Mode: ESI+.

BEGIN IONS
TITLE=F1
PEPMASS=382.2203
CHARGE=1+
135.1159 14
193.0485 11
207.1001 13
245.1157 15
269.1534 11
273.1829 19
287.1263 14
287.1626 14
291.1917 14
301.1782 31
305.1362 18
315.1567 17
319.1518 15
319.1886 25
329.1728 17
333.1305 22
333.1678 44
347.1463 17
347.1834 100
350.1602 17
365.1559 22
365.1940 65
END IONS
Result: C20H32NO6+; most likely C20H28O6 as [M+NH4]+. No structure assigned. (p = 0.95). RT = 443 s.
Annotated peaks: 365.1940 = C20H29O6+ (loss of NH3); 347.1834 = C20H27O5+ (loss of H2O + NH3); 333.1678 = C19H25O5+ (loss of CH7NO); 329.1728 = C20H25O4+ (loss of 2 H2O + NH3); 319.1886 = C19H27O4+ (loss of CH5NO2); 319.1518 = C18H23O5+ (loss of C2H9NO); 315.1567 = C19H23O4+ (loss of CH9NO2); 305.1362 = C17H21O5+ (loss of C3H11NO); 301.1782 = C19H25O3+ (loss of CH7NO3); 287.1626 = C18H23O3+ (loss of C2H9NO3); 287.1263 = C17H19O4+ (loss of C3H13NO2); 273.1829 = C18H25O2+; 207.1001 = C12H15O3+; 193.0485 = C10H9O4+; 135.1159 = C10H15+

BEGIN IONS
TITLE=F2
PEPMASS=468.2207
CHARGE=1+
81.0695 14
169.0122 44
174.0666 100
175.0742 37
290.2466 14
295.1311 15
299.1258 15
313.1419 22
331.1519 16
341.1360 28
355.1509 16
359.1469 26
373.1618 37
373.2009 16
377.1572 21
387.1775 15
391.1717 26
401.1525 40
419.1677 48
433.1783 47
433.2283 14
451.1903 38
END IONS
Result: C23H34NO9+; most likely C23H30O9 as [M+NH4]+. No structure assigned. (p = 0.98). RT = 443 s.
Annotated peaks: 419.1677 = C22H27O8+ (loss of CH7NO); 387.1775 = C22H27O6+ (loss of CH7NO3); 377.1572 = C20H25O7+ (loss of C3H9NO2); 373.1618 = C21H25O6+ (loss of C2H9NO3); 359.1469 = C20H23O6+; 355.1509 = C21H23O5+; 341.1360 = C20H21O5+; 331.1519 = C19H23O5+; 290.2466 = C19H32NO+; 175.0742 = C11H11O2+; 174.0666 = C11H10O2+•; 169.0122 = C7H5O5+; 81.0695 = C6H9+

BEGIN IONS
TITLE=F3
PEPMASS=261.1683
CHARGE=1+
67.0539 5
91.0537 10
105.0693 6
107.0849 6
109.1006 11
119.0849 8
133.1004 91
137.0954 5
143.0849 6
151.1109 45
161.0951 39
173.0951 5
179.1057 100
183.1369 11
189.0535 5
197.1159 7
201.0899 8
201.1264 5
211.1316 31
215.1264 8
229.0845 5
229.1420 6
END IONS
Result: C13H25O5+; most likely C13H24O5 as [M+H]+. No structure assigned. (p = 1.00). RT = 444 s.
Annotated peaks: 229.1420 = C12H21O4+ (loss of CH4O); 215.1264 = C11H19O4+ (loss of C2H6O); 211.1316 = C12H19O3+ (loss of CH6O2); 197.1159 = C11H17O3+ (loss of C2H8O2); 183.1369 = C11H19O2+ (loss of C2H6O3); 179.1057 = C11H15O2+ (loss of C2H10O3); 173.0951 = C12H13O+ (loss of CH12O4); 161.0951 = C11H13O+; 151.1109 = C10H15O+; 143.0849 = C11H11+; 137.0954 = C9H13O+; 133.1004 = C10H13+; 119.0849 = C9H11+; 109.1006 = C8H13+; 107.0849 = C8H11+; 105.0693 = C8H9+; 91.0537 = C7H7+; 67.0539 = C5H7+

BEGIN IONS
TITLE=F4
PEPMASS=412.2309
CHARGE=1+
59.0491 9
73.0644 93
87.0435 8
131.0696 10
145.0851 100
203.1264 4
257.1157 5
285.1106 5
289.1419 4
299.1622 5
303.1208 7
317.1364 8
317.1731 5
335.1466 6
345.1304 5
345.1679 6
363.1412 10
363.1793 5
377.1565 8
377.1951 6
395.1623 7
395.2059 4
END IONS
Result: C21H34NO7+; most likely C21H30O7 as [M+NH4]+. No structure assigned. (p = 0.96). RT = 445 s.
Annotated peaks: 345.1679 = C20H25O5+ (loss of CH9NO2); 335.1466 = C18H23O6+ (loss of C3H11NO); 317.1731 = C19H25O4+ (loss of C2H9NO3); 317.1364 = C18H21O5+ (loss of C3H13NO2); 299.1622 = C19H23O3+; 203.1264 = C10H19O4+; 145.0851 = C7H13O3+; 131.0696 = C6H11O3+; 87.0435 = C4H7O2+; 73.0644 = C4H9O+; 59.0491 = C3H7O+

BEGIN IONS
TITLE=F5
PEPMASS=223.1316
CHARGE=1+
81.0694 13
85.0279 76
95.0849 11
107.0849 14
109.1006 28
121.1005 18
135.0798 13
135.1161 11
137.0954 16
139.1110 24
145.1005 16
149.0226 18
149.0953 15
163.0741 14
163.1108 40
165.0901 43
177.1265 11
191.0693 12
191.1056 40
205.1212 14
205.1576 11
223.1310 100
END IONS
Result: Composition C13H19O3+; not identified further. (p = 1.00). RT = 446 s.
Annotated peaks: 223.1310 = C13H19O3+ (precursor); 205.1212 = C13H17O2+ (loss of H2O); 191.1056 = C12H15O2+ (loss of CH4O); 177.1265 = C12H17O+ (loss of CH2O2); 165.0901 = C10H13O2+ (loss of C3H6O); 163.1108 = C11H15O+ (loss of C2H4O2); 163.0741 = C10H11O2+ (loss of C3H8O); 149.0953 = C10H13O+ (loss of C3H6O2); 145.1005 = C11H13+ (loss of C2H6O3); 139.1110 = C9H15O+ (loss of C4H4O2); 137.0954 = C9H13O+ (loss of C4H6O2); 135.1161 = C10H15+ (loss of C3H4O3); 135.0798 = C9H11O+ (loss of C4H8O2); 121.1005 = C9H13+; 109.1006 = C8H13+; 107.0849 = C8H11+; 95.0849 = C7H11+; 85.0279 = C4H5O2+; 81.0694 = C6H9+

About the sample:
Listed for the study as a whole: environmental samples, Synechococcus
Mass spectrometer: Q Exactive Plus
Preparation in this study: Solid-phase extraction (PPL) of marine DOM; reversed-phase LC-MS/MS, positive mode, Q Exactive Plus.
Method: positive mode MS2, Q Exactive Plus
Material: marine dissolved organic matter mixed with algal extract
Dataset: DOM Inter-Laboratory-LCMS-2021-Lab030
